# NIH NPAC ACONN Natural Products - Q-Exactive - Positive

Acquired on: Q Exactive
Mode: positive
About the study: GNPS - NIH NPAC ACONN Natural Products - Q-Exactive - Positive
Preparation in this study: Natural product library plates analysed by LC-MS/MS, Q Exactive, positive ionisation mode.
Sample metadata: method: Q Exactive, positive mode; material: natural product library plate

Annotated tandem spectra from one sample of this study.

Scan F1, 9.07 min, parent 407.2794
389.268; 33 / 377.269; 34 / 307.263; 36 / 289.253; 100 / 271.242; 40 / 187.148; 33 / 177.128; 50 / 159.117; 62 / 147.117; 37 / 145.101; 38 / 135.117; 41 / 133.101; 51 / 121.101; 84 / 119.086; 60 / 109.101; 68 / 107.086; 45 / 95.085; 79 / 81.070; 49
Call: The ion is C24H39O5+. Likely class: Prenol lipids.
Peak assignments: 81.070: C6H9+ | 95.085: C7H11+ | 107.086: C8H11+ | 109.101: C8H13+ | 119.086: C9H11+ | 121.101: C9H13+ | 133.101: C10H13+ | 135.117: C10H15+ | 145.101: C11H13+ | 147.117: C11H15+ | 159.117: C12H15+ | 177.128: C12H17O+ | 187.148: C14H19+ | 271.242: C20H31+ | 289.253: C20H33O+ | 307.263: C20H35O2+ | 377.269: C23H37O4+ | 389.268: C24H37O4+

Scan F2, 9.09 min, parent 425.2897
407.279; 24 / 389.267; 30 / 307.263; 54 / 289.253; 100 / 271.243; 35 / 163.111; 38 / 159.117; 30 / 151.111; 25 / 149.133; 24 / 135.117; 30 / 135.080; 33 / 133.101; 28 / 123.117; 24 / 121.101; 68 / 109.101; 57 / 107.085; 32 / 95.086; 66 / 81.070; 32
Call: The ion is C24H41O6+. Likely class: Prenol lipids.
Peak assignments: 81.070: C6H9+ | 95.086: C7H11+ | 107.085: C8H11+ | 109.101: C8H13+ | 121.101: C9H13+ | 123.117: C9H15+ | 133.101: C10H13+ | 135.080: C9H11O+ | 135.117: C10H15+ | 149.133: C11H17+ | 151.111: C10H15O+ | 159.117: C12H15+ | 163.111: C11H15O+ | 289.253: C20H33O+ | 307.263: C20H35O2+ | 407.279: C24H39O5+
Chance of each structure for C24H42O7 [M+H-H2O]+: CC(CCOC(=O)CCC(=O)O)CCC1(C)C(C)CCC2(C)C1CC(O)C(O)C2(C)O 0.30 | none of these 0.70

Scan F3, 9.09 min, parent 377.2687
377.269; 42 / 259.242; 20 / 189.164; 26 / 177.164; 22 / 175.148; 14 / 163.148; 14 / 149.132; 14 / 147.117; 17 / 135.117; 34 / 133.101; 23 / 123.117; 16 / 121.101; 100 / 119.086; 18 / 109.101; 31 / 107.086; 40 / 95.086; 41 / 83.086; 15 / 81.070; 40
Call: The ion is C23H37O4+. Co-elutes with F1, which gives this ion as a fragment: possibly formed in the source.
Peak assignments: 81.070: C6H9+ | 83.086: C6H11+ | 95.086: C7H11+ | 107.086: C8H11+ | 109.101: C8H13+ | 119.086: C9H11+ | 121.101: C9H13+ | 123.117: C9H15+ | 133.101: C10H13+ | 135.117: C10H15+ | 147.117: C11H15+ | 149.132: C11H17+ | 163.148: C12H19+ | 175.148: C13H19+ | 177.164: C13H21+ | 189.164: C14H21+ | 259.242: C19H31+ | 377.269: C23H37O4+ (precursor)

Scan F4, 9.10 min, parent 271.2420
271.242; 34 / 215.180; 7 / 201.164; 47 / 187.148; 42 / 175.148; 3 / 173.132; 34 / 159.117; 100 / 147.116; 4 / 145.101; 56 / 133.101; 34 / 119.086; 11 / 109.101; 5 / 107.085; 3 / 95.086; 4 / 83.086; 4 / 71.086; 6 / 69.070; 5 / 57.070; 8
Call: The ion is C20H31+. May be an in-source fragment of F1.
Peak assignments: 57.070: C4H9+ | 69.070: C5H9+ | 71.086: C5H11+ | 83.086: C6H11+ | 95.086: C7H11+ | 109.101: C8H13+ | 119.086: C9H11+ | 133.101: C10H13+ | 145.101: C11H13+ | 147.116: C11H15+ | 159.117: C12H15+ | 173.132: C13H17+ | 187.148: C14H19+ | 201.164: C15H21+ | 215.180: C16H23+ | 271.242: C20H31+ (precursor)

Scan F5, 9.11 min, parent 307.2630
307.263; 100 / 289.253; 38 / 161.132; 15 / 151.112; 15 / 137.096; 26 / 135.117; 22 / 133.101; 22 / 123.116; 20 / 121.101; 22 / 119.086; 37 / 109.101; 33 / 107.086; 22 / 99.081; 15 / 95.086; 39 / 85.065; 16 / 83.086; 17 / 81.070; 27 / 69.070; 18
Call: The ion is C20H35O2+. May be an in-source fragment of F1.
Peak assignments: 69.070: C5H9+ | 81.070: C6H9+ | 83.086: C6H11+ | 85.065: C5H9O+ | 95.086: C7H11+ | 99.081: C6H11O+ | 107.086: C8H11+ | 109.101: C8H13+ | 119.086: C9H11+ | 121.101: C9H13+ | 123.116: C9H15+ | 133.101: C10H13+ | 135.117: C10H15+ | 137.096: C9H13O+ | 151.112: C10H15O+ | 161.132: C12H17+ | 289.253: C20H33O+ | 307.263: C20H35O2+ (precursor)

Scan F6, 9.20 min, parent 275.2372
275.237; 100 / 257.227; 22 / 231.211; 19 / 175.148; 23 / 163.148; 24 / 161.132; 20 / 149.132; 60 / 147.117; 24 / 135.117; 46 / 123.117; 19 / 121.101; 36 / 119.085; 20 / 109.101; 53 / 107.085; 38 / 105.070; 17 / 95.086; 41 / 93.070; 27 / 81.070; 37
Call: The ion is C19H31O+.
Peak assignments: 81.070: C6H9+ | 93.070: C7H9+ | 95.086: C7H11+ | 105.070: C8H9+ | 107.085: C8H11+ | 109.101: C8H13+ | 119.085: C9H11+ | 121.101: C9H13+ | 123.117: C9H15+ | 135.117: C10H15+ | 147.117: C11H15+ | 149.132: C11H17+ | 161.132: C12H17+ | 163.148: C12H19+ | 175.148: C13H19+ | 231.211: C17H27+ | 257.227: C19H29+ | 275.237: C19H31O+ (precursor)

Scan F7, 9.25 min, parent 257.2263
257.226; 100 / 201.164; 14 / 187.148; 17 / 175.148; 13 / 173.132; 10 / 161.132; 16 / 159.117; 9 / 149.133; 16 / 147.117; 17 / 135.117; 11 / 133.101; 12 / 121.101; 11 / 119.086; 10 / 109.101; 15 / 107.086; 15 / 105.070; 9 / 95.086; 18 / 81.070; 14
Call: The ion is C19H29+. Likely class: Steroids and steroid derivatives. Co-elutes with F6, which gives this ion as a fragment: possibly formed in the source.
Peak assignments: 81.070: C6H9+ | 95.086: C7H11+ | 105.070: C8H9+ | 107.086: C8H11+ | 109.101: C8H13+ | 119.086: C9H11+ | 121.101: C9H13+ | 133.101: C10H13+ | 135.117: C10H15+ | 147.117: C11H15+ | 149.133: C11H17+ | 159.117: C12H15+ | 161.132: C12H17+ | 173.132: C13H17+ | 175.148: C13H19+ | 187.148: C14H19+ | 201.164: C15H21+ | 257.226: C19H29+ (precursor)

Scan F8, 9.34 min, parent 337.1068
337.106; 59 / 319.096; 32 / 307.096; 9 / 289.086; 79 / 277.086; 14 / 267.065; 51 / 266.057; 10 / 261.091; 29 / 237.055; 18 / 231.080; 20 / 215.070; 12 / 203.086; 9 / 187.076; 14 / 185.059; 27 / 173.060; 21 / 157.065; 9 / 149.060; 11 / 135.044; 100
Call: [M+H-H2O]+, C20H18O6, c12cc(C3OCC4C(c5ccc6c(c5)OCO6)OCC34)ccc1OCO2, Sesamin [level 2]. Compound class: Lignans, neolignans and related compounds > Furanoid lignans.
Peak assignments: 135.044: C8H7O2+ | 149.060: C9H9O2+ | 157.065: C11H9O+ | 173.060: C11H9O2+ | 185.059: C12H9O2+ | 187.076: C12H11O2+ | 203.086: C16H11+ | 215.070: C13H11O3+ | 231.080: C17H11O+ | 237.055: C15H9O3+ | 261.091: C18H13O2+ | 267.065: C16H11O4+ | 277.086: C18H13O3+ | 289.086: C19H13O3+ | 307.096: C19H15O4+ | 319.096: C20H15O4+ | 337.106: C20H17O5+ (precursor)

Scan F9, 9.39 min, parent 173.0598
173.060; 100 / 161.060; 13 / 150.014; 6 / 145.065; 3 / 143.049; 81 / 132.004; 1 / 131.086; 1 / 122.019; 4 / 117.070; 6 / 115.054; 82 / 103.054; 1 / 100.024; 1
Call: The ion is C11H9O2+. Co-elutes with F8, which gives this ion as a fragment: possibly formed in the source.
Peak assignments: 115.054: C9H7+ | 117.070: C9H9+ | 143.049: C10H7O+ | 173.060: C11H9O2+ (precursor)

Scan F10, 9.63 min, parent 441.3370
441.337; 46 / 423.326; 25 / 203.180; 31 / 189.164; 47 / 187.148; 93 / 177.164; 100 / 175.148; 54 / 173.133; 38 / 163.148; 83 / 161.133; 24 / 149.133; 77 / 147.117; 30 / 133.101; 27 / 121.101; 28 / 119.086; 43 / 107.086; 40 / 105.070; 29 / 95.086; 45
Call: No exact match. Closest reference: Asiatic Acid, CC1CCC2(C(=O)O)CCC3(C)C(=CCC4C5(C)CC(O)C(O)C(C)(CO)C5CCC43C)C2C1C ([M+H-H2O]+ 471.3469), shifted by -30.0106 (-CH2O). That gives C29H45O3+. The formula is firmer than the structure.
Peak assignments: 95.086: C7H11+ | 105.070: C8H9+ | 107.086: C8H11+ | 119.086: C9H11+ | 121.101: C9H13+ | 133.101: C10H13+ | 147.117: C11H15+ | 149.133: C11H17+ | 161.133: C12H17+ | 163.148: C12H19+ | 173.133: C13H17+ | 175.148: C13H19+ | 177.164: C13H21+ | 187.148: C14H19+ | 189.164: C14H21+ | 203.180: C15H23+ | 423.326: C29H43O2+ | 441.337: C29H45O3+ (precursor)

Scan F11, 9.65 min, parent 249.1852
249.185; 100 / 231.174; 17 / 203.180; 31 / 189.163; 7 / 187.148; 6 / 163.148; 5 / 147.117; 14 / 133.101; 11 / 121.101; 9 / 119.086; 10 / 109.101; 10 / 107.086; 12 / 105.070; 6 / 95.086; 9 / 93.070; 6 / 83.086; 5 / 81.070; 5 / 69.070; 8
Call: The ion is C16H25O2+.
Peak assignments: 69.070: C5H9+ | 81.070: C6H9+ | 83.086: C6H11+ | 93.070: C7H9+ | 95.086: C7H11+ | 105.070: C8H9+ | 107.086: C8H11+ | 109.101: C8H13+ | 119.086: C9H11+ | 121.101: C9H13+ | 133.101: C10H13+ | 147.117: C11H15+ | 163.148: C12H19+ | 187.148: C14H19+ | 189.163: C14H21+ | 203.180: C15H23+ | 231.174: C16H23O+ | 249.185: C16H25O2+ (precursor)

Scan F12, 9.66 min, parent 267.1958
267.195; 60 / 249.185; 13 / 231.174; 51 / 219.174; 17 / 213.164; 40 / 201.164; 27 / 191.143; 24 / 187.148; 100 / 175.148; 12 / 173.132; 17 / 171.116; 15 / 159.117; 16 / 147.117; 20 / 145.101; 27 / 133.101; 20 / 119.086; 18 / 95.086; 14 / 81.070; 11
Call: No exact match. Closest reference: aphidicolin, CC1(CO)C(O)CCC2(C)C1CCC1CC3CC12CCC3(O)CO ([M+H-H2O]+ 321.2424), shifted by -54.0470 (-C4H6). That gives C16H27O3+. The formula is firmer than the structure.
Peak assignments: 81.070: C6H9+ | 95.086: C7H11+ | 119.086: C9H11+ | 133.101: C10H13+ | 145.101: C11H13+ | 147.117: C11H15+ | 171.116: C13H15+ | 173.132: C13H17+ | 175.148: C13H19+ | 187.148: C14H19+ | 201.164: C15H21+ | 213.164: C16H21+ | 219.174: C15H23O+ | 231.174: C16H23O+ | 249.185: C16H25O2+ | 267.195: C16H27O3+ (precursor)
